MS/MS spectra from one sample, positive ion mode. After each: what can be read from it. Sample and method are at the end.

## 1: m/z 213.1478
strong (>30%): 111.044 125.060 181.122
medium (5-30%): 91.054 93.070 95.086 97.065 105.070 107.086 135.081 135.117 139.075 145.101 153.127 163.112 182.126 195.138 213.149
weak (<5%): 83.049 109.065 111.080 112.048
Ion formula C12H21O3+; adduct and structure open. Estimated probability 1.00. RT = 525 s.
Assigned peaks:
91.054: C7H7+
93.070: C7H9+
95.086: C7H11+
97.065: C6H9O+
105.070: C8H9+
107.086: C8H11+
109.065: C7H9O+
111.044: C6H7O2+
125.060: C7H9O2+ (loss of C5H12O)
135.081: C9H11O+ (loss of C3H10O2)
135.117: C10H15+ (loss of C2H6O3)
139.075: C8H11O2+ (loss of C4H10O)
145.101: C11H13+ (loss of CH8O3)
153.127: C10H17O+ (loss of C2H4O2)
163.112: C11H15O+ (loss of CH6O2)
181.122: C11H17O2+ (loss of CH4O)
195.138: C12H19O2+ (loss of H2O)

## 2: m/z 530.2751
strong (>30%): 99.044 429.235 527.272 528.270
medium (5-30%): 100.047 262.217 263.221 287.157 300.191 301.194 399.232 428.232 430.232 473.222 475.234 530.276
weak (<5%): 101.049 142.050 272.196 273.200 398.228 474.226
No annotation. RT = 596 s

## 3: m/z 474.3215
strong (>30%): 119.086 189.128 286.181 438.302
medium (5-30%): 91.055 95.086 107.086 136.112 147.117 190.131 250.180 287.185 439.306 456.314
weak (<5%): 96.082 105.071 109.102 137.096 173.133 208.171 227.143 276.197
Ion formula C28H44NO5+; adduct and structure open. Estimated probability 0.95. RT = 609 s.
Assigned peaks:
95.086: C7H11+
107.086: C8H11+
119.086: C9H11+
136.112: C9H14N+
147.117: C11H15+
189.128: C13H17O+
227.143: C16H19O+
250.180: C15H24NO2+
286.181: C18H24NO2+

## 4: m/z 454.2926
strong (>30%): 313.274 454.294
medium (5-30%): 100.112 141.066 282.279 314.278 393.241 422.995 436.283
LPE 16:0, C21H44NO7P, [M+H]+; lysophosphatidylethanolamine by its class-specific fragments. RT = 590 s.
Assigned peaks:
100.112: C6H14N+
141.066: C4H14O3P+
282.279: C18H36NO+
313.274: C19H37O3+
393.241: C19H38O6P+ (loss of C2H7NO)
436.283: C21H43NO6P+ (loss of H2O)
454.294: C21H45NO7P+ precursor

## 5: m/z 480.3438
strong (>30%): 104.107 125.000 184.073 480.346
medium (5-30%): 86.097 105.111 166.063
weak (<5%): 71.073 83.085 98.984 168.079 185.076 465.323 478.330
Ion formula C24H51NO6P+; adduct and structure open. Estimated probability 1.00. RT = 548 s.
Assigned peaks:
86.097: C5H12N+
104.107: C5H14NO+
125.000: C2H6O4P+
166.063: C5H13NO3P+
184.073: C5H15NO4P+
480.346: C24H51NO6P+ precursor

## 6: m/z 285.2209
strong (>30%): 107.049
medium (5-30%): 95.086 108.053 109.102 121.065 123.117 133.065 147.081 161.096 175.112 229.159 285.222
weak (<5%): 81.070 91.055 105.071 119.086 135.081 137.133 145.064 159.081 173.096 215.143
Ion formula C20H29O+; adduct and structure open. Estimated probability 1.00. RT = 607 s.
Assigned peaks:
81.070: C6H9+
95.086: C7H11+
107.049: C7H7O+
109.102: C8H13+
119.086: C9H11+
121.065: C8H9O+
123.117: C9H15+
133.065: C9H9O+
137.133: C10H17+
147.081: C10H11O+
159.081: C11H11O+
161.096: C11H13O+
175.112: C12H15O+
229.159: C16H21O+ (loss of C4H8)
285.222: C20H29O+ precursor

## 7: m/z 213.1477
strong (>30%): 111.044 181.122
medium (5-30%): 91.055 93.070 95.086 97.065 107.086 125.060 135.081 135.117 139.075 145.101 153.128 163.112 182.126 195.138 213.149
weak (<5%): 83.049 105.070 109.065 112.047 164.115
Ion formula C12H21O3+; adduct and structure open. Estimated probability 1.00. RT = 524 s.
Assigned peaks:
91.055: C7H7+
93.070: C7H9+
95.086: C7H11+
97.065: C6H9O+
105.070: C8H9+
107.086: C8H11+
109.065: C7H9O+
111.044: C6H7O2+
125.060: C7H9O2+ (loss of C5H12O)
135.081: C9H11O+ (loss of C3H10O2)
135.117: C10H15+ (loss of C2H6O3)
139.075: C8H11O2+ (loss of C4H10O)
145.101: C11H13+ (loss of CH8O3)
153.128: C10H17O+ (loss of C2H4O2)
163.112: C11H15O+ (loss of CH6O2)
181.122: C11H17O2+ (loss of CH4O)
195.138: C12H19O2+ (loss of H2O)

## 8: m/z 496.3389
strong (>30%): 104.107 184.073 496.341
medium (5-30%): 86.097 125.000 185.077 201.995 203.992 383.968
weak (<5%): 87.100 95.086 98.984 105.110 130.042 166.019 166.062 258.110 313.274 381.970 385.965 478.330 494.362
Fragments are those of a lysophosphatidylcholine. Mass fits LPC 16:0, C24H50NO7P, as [M+H]+. Branching and the place of the chain on the backbone are not determined. RT = 592 s.
Assigned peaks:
86.097: C5H12N+
104.107: C5H14NO+
125.000: C2H6O4P+
166.062: C5H13NO3P+
184.073: C5H15NO4P+
496.341: C24H51NO7P+ precursor

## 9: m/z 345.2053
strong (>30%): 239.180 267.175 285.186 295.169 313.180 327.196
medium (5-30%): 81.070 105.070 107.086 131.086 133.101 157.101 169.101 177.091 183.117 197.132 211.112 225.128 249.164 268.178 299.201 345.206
Ion formula C21H29O4+; adduct and structure open. Estimated probability 1.00. RT = 580 s.
Assigned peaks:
81.070: C6H9+
105.070: C8H9+
107.086: C8H11+
131.086: C10H11+
133.101: C10H13+
157.101: C12H13+
169.101: C13H13+
177.091: C11H13O2+
183.117: C14H15+
197.132: C15H17+
211.112: C15H15O+
225.128: C16H17O+
239.180: C18H23+
249.164: C19H21+ (loss of C2H8O4)
267.175: C19H23O+ (loss of C2H6O3)
285.186: C19H25O2+ (loss of C2H4O2)
295.169: C20H23O2+ (loss of CH6O2)
299.201: C20H27O2+ (loss of CH2O2)
313.180: C20H25O3+ (loss of CH4O)
327.196: C21H27O3+ (loss of H2O)
345.206: C21H29O4+ precursor
Structure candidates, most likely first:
C=C1C(=O)C23CCC4C5(C)CCCC4(OC5=O)C2(C)CCC1(OC)C3 as [M+H]+ 0.10
lobophytolide B, C=C1C(=O)OC2CC(C)=CCCC(C)=CCCC(C(=O)OC)=CCC12 as [M+H]+ 0.07
C=C1CC23CC1CCC2C12CCC(O)C(C)(C(=O)C1)C2C3C(=O)OC as [M+H]+ 0.05
Microeunicellol B, C=C1CCC(C(C)C)C2C=C(C(=O)OC)CCC=C(C(=O)O)C(O)CC12 as [M+H-H2O]+ 0.04
other 0.74

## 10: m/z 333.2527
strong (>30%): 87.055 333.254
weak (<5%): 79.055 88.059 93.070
Ion formula C20H33N2O2+; adduct and structure open. Another ion of the same compound would help confirm this. Estimated probability 0.93. RT = 524 s.
Assigned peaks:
87.055: C3H7N2O+
333.254: C20H33N2O2+ precursor

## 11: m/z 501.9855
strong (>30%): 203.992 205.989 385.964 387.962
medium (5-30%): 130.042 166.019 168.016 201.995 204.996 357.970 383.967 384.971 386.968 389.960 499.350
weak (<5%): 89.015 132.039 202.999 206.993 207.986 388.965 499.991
Unassigned. RT = 589 s

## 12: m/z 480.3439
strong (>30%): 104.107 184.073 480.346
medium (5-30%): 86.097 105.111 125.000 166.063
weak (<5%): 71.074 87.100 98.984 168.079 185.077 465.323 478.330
C24H51NO6P+; most likely C24H50NO6P as [M+H]+. No structure assigned. Estimated probability 0.96. RT = 546 s.
Assigned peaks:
86.097: C5H12N+
104.107: C5H14NO+
125.000: C2H6O4P+
166.063: C5H13NO3P+
184.073: C5H15NO4P+
480.346: C24H51NO6P+ precursor

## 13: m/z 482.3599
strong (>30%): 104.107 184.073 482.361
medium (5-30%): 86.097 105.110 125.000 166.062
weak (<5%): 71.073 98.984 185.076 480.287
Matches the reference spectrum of LPC O-16:0: C24H52NO6P, ion [M+H]+. The spectrum gives chain length, not branching or attachment site. (ether lysophosphatidylcholine). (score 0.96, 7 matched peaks). RT = 602 s.
Assigned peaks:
86.097: C5H12N+
98.984: H4O4P+
104.107: C5H14NO+
125.000: C2H6O4P+
166.062: C5H13NO3P+
184.073: C5H15NO4P+
482.361: C24H53NO6P+ precursor

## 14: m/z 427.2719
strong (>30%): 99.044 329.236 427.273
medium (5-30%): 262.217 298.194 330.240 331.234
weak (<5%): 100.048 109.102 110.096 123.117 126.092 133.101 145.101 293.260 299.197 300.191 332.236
No confident match or formula. RT = 541 s

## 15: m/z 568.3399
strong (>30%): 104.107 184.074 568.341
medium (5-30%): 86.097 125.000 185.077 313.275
LPC 22:6, C30H50NO7P, [M+H]+; lysophosphatidylcholine by its class-specific fragments. Double-bond position and branching are not determined. RT = 563 s.
Assigned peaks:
86.097: C5H12N+
104.107: C5H14NO+
125.000: C2H6O4P+
184.074: C5H15NO4P+
313.275: C22H35N+•
568.341: C30H51NO7P+ precursor

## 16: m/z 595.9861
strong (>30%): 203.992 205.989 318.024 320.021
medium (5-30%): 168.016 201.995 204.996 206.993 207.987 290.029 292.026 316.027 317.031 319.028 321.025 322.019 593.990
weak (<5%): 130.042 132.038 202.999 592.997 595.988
Unassigned. RT = 610 s

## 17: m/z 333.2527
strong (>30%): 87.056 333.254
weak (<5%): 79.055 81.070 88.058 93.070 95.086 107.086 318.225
Ion formula C20H33N2O2+; adduct and structure open. Another ion of the same compound would help confirm this. Estimated probability 0.95. RT = 520 s.
Assigned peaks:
87.056: C3H7N2O+
333.254: C20H33N2O2+ precursor

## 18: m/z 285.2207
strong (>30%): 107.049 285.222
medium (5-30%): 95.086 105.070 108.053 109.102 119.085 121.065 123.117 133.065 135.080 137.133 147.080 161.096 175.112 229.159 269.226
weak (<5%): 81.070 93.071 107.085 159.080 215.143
Ion formula C20H29O+; adduct and structure open. Estimated probability 1.00. RT = 604 s.
Assigned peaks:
81.070: C6H9+
95.086: C7H11+
105.070: C8H9+
107.049: C7H7O+
107.085: C8H11+
109.102: C8H13+
119.085: C9H11+
121.065: C8H9O+
123.117: C9H15+
133.065: C9H9O+
135.080: C9H11O+
137.133: C10H17+
147.080: C10H11O+
159.080: C11H11O+
161.096: C11H13O+
175.112: C12H15O+
215.143: C15H19O+ (loss of C5H10)
229.159: C16H21O+ (loss of C4H8)
285.222: C20H29O+ precursor

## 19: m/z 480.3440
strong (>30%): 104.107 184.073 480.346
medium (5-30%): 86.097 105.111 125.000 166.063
Ion formula C24H51NO6P+; adduct and structure open. Likely class: Glycerophospholipids. Estimated probability 1.00. RT = 581 s.
Assigned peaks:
86.097: C5H12N+
104.107: C5H14NO+
125.000: C2H6O4P+
184.073: C5H15NO4P+
480.346: C24H51NO6P+ precursor

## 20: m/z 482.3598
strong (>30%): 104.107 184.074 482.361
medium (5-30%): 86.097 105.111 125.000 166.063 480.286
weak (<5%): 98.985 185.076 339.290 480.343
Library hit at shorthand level: LPC O-16:0 | C24H52NO6P | [M+H]+. The spectrum gives chain length, not branching or attachment site. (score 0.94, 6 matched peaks). RT = 600 s.
Assigned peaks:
86.097: C5H12N+
98.985: H4O4P+
104.107: C5H14NO+
125.000: C2H6O4P+
166.063: C5H13NO3P+
184.074: C5H15NO4P+
482.361: C24H53NO6P+ precursor

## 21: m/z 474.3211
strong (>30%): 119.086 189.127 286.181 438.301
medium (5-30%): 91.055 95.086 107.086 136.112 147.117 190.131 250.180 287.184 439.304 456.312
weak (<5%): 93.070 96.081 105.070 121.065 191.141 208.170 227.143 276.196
Ion formula C28H44NO5+; adduct and structure open. Estimated probability 0.95. RT = 611 s.
Assigned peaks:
91.055: C7H7+
93.070: C7H9+
95.086: C7H11+
107.086: C8H11+
119.086: C9H11+
121.065: C8H9O+
136.112: C9H14N+
147.117: C11H15+
189.127: C13H17O+
208.170: C13H22NO+
227.143: C16H19O+
250.180: C15H24NO2+
276.196: C17H26NO2+
286.181: C18H24NO2+
438.301: C28H40NO3+ (loss of 2 H2O)
456.312: C28H42NO4+ (loss of H2O)

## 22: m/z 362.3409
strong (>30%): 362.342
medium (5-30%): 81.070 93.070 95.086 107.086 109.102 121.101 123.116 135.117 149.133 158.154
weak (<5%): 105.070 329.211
Ion formula C24H44NO+; adduct and structure open. Likely class: Prenol lipids. Estimated probability 0.99. RT = 534 s.
Assigned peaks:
81.070: C6H9+
93.070: C7H9+
95.086: C7H11+
105.070: C8H9+
107.086: C8H11+
109.102: C8H13+
121.101: C9H13+
123.116: C9H15+
135.117: C10H15+
149.133: C11H17+
362.342: C24H44NO+ precursor

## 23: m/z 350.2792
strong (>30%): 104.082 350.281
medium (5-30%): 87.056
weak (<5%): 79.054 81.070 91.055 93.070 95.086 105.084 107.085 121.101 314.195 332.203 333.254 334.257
C20H36N3O2+; most likely C20H35N3O2 as [M+H]+. No structure assigned. Estimated probability 0.93. RT = 521 s.
Assigned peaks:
81.070: C6H9+
87.056: C3H7N2O+
93.070: C7H9+
104.082: C3H10N3O+
333.254: C20H33N2O2+ (loss of NH3)
350.281: C20H36N3O2+ precursor

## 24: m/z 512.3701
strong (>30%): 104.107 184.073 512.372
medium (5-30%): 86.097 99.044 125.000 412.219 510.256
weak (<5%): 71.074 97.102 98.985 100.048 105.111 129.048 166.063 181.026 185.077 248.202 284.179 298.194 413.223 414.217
C25H55NO7P+; most likely C25H54NO7P as [M+H]+. No structure assigned. Likely class: Glycerophospholipids. Estimated probability 0.95. RT = 571 s.
Assigned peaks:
86.097: C5H12N+
99.044: C5H7O2+
104.107: C5H14NO+
125.000: C2H6O4P+
166.063: C5H13NO3P+
184.073: C5H15NO4P+
512.372: C25H55NO7P+ precursor
Structure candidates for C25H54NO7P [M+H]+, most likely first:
1-O-(2-methoxyhexadecyl)-glycerol-3-phosphocholine, CCCCCCCCCCCCCCC(COCC(O)COP(=O)([O-])OCC[N+](C)(C)C)OC 0.47
other 0.53

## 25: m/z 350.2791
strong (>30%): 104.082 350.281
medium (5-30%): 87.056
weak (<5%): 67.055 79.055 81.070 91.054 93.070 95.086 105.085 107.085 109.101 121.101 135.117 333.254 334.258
C20H36N3O2+; most likely C20H35N3O2 as [M+H]+. No structure assigned. Estimated probability 0.93. RT = 522 s.
Assigned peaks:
87.056: C3H7N2O+
93.070: C7H9+
104.082: C3H10N3O+
333.254: C20H33N2O2+ (loss of NH3)
350.281: C20H36N3O2+ precursor

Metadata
Organism: Callyspongia (sponge)
Preparation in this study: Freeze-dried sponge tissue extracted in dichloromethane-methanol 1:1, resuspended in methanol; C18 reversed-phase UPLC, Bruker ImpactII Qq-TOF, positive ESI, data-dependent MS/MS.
Material: frozen sponge tissue
Setting: Solomon Islands
Method: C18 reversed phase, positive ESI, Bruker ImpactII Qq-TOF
Extract: dichloromethane-methanol (1:1)
Data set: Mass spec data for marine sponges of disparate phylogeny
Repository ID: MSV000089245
